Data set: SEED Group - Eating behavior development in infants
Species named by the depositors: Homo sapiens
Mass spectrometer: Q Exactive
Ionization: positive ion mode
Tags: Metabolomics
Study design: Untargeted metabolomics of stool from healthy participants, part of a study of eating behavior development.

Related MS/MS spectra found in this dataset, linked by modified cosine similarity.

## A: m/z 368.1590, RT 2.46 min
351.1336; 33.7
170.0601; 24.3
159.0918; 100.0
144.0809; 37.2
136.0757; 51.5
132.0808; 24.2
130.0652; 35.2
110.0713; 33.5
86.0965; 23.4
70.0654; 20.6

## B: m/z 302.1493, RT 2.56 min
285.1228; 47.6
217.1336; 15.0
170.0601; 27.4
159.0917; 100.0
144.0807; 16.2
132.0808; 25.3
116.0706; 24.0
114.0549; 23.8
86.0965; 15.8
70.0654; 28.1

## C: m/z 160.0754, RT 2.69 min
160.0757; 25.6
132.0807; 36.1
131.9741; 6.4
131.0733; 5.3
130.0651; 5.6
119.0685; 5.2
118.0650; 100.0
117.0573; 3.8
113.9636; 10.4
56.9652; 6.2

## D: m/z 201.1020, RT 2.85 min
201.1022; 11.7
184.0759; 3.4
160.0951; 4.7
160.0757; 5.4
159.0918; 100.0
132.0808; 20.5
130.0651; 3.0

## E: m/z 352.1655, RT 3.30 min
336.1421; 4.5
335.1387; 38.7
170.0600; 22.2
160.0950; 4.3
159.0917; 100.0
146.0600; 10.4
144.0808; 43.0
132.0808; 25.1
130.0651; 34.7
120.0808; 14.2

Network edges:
E = B +C4H2 (50.0162)
A = E +O (15.9935)
E = D +C8H9NO2 (151.0635)
D = C +C2H3N (41.0267)

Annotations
B: [M+H]+ of C16H19N3O3: trp-pro, NC(Cc1c[nH]c2ccccc12)C(=O)N1CCCC1C(=O)O, or an isomer much like it. Class: Carboxylic acids and derivatives. Confidence 0.91.
E: [M+H]+ of Trp-Phe (C20H21N3O3); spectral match. NC(Cc1c[nH]c2ccccc12)C(=O)NC(Cc1ccccc1)C(=O)O. (Organic acids and derivatives > Carboxylic acids and derivatives)
A: The ion is C20H22N3O4+. Class: Carboxylic acids and derivatives.
D: The ion is C12H13N2O+. Confidence 0.99.
C: The ion is C10H10NO+. Class: Indoles and derivatives. May be an in-source fragment.
